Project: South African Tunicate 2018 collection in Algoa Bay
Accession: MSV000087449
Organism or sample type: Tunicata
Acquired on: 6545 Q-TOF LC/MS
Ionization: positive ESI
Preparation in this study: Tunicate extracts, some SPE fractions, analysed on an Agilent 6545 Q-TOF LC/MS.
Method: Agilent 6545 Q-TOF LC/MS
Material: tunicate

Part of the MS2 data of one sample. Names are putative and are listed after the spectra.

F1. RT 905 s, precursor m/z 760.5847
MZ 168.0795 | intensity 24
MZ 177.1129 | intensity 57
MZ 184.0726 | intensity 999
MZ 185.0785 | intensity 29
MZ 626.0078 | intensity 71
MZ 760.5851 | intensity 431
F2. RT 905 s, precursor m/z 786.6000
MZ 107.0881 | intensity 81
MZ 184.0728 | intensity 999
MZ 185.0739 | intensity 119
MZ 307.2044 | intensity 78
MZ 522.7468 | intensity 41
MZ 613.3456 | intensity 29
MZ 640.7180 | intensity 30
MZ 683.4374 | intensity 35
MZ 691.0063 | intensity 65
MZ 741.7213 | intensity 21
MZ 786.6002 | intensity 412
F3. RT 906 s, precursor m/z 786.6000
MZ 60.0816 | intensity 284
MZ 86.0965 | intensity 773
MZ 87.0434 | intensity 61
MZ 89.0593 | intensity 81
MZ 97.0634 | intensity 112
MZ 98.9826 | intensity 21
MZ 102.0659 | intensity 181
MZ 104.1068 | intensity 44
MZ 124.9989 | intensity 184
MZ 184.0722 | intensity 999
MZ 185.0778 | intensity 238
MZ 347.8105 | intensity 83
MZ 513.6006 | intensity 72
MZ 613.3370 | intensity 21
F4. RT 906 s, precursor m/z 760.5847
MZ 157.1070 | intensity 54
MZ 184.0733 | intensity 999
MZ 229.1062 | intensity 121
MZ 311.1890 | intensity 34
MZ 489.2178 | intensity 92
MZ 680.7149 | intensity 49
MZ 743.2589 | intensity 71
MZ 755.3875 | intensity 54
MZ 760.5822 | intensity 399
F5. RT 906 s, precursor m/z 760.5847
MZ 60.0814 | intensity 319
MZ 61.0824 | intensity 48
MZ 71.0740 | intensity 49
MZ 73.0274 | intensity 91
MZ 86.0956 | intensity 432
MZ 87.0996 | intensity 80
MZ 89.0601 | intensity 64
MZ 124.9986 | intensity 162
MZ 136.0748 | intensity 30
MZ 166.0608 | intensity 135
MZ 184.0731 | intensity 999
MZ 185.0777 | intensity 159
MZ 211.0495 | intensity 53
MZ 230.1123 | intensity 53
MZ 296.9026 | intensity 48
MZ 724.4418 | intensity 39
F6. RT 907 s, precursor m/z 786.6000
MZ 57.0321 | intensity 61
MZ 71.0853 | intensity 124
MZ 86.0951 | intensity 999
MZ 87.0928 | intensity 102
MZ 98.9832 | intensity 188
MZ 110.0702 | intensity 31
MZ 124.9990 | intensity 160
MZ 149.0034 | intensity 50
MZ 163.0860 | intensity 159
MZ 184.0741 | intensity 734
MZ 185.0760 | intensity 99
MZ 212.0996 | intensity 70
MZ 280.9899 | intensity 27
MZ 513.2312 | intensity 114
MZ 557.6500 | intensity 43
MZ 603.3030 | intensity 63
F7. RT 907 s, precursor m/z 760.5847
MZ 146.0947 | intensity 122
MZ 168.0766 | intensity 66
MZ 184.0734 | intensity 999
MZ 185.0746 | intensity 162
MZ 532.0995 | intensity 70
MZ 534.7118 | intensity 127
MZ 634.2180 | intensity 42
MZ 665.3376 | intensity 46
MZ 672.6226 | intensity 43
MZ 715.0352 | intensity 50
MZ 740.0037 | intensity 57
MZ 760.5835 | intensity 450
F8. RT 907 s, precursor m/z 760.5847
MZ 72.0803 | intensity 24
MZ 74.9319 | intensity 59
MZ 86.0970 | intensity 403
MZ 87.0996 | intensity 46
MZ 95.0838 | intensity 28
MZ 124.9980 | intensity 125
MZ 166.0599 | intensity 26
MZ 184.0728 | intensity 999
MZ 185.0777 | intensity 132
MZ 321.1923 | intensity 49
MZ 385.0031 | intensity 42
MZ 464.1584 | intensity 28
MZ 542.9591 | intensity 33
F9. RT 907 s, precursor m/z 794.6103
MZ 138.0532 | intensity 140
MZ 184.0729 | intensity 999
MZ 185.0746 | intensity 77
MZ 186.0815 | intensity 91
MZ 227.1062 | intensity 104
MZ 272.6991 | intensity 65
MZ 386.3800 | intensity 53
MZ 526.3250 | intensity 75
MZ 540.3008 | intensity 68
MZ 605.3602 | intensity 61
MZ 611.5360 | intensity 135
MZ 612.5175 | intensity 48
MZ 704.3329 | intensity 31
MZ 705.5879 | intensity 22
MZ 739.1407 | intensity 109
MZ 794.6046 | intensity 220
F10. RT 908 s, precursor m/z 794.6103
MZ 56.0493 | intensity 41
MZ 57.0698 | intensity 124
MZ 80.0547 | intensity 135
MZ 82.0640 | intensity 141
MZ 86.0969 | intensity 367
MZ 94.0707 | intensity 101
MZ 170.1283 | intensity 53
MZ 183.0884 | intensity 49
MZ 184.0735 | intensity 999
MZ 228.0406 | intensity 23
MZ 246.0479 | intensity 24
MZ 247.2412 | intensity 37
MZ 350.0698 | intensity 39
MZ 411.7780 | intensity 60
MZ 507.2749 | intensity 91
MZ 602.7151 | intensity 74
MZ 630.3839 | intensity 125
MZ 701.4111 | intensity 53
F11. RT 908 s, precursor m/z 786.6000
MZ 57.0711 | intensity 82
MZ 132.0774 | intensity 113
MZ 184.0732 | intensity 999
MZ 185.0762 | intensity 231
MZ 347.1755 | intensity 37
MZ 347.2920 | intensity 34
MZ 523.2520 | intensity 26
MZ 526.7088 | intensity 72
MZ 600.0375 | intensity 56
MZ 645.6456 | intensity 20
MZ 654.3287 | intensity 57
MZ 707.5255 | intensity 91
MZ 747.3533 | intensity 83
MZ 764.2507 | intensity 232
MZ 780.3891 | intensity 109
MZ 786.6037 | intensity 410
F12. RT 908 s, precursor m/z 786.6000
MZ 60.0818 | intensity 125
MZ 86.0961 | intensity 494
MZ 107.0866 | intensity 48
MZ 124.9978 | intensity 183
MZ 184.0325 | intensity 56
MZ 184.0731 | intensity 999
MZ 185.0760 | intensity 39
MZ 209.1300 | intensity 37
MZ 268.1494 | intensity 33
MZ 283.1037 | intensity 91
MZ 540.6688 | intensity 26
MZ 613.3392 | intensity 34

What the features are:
F1 (760.5847): Lipid: PC 34:1 (C42H82NO8P, [M+H]+).
Peak formulas, by exact mass: 184.0726 = C5H15NO4P+; 760.5851 = C42H83NO8P+ precursor
F2 (786.6000): Lipid: PC 36:2 (C44H84NO8P, [M+H]+).
Peak formulas, by exact mass: 184.0728 = C5H15NO4P+; 786.6002 = C44H85NO8P+ precursor
F3 (786.6000): Lipid: PC 36:2 (C44H84NO8P, [M+H]+).
Peak formulas, by exact mass: 60.0816 = C3H10N+; 86.0965 = C5H12N+; 87.0434 = C4H7O2+; 104.1068 = C5H14NO+; 124.9989 = C2H6O4P+; 184.0722 = C5H15NO4P+
F4 (760.5847): Fragments are those of a phosphatidylcholine. Mass fits PC 34:1, C42H82NO8P, as [M+H]+.
Peak formulas, by exact mass: 184.0733 = C5H15NO4P+; 229.1062 = C11H17O5+; 760.5822 = C42H83NO8P+ precursor
F5 (760.5847): Lipid: PC 34:1 (C42H82NO8P, [M+H]+).
Peak formulas, by exact mass: 60.0814 = C3H10N+; 73.0274 = C3H5O2+; 86.0956 = C5H12N+; 184.0731 = C5H15NO4P+
F6 (786.6000): Level 3: PC 36:2 | C44H84NO8P | [M+H]+.
Peak formulas, by exact mass: 71.0853 = C5H11+; 98.9832 = H4O4P+; 124.9990 = C2H6O4P+; 184.0741 = C5H15NO4P+
F7 (760.5847): Level 3: PC 34:1 | C42H82NO8P | [M+H]+.
Peak formulas, by exact mass: 184.0734 = C5H15NO4P+; 760.5835 = C42H83NO8P+ precursor
F8 (760.5847): PC 34:1, C42H82NO8P, [M+H]+; phosphatidylcholine by its class-specific fragments.
Peak formulas, by exact mass: 86.0970 = C5H12N+; 184.0728 = C5H15NO4P+
F9 (794.6103): Lipid: PC O-38:5 (C46H84NO7P, [M+H]+).
Peak formulas, by exact mass: 184.0729 = C5H15NO4P+; 227.1062 = C15H15O2+; 386.3800 = C27H48N+; 611.5360 = C41H71O3+ (loss of C5H14NO4P); 794.6046 = C46H85NO7P+ precursor
F10 (794.6103): [M+H]+ of PC O-38:5, C46H84NO7P (rule-based lipid annotation).
Peak formulas, by exact mass: 56.0493 = C3H6N+; 57.0698 = C4H9+; 86.0969 = C5H12N+; 184.0735 = C5H15NO4P+
F11 (786.6000): Lipid: PC 36:2 (C44H84NO8P, [M+H]+).
Peak formulas, by exact mass: 184.0732 = C5H15NO4P+; 786.6037 = C44H85NO8P+ precursor
F12 (786.6000): Lipid: PC 36:2 (C44H84NO8P, [M+H]+).
Peak formulas, by exact mass: 86.0961 = C5H12N+; 184.0731 = C5H15NO4P+
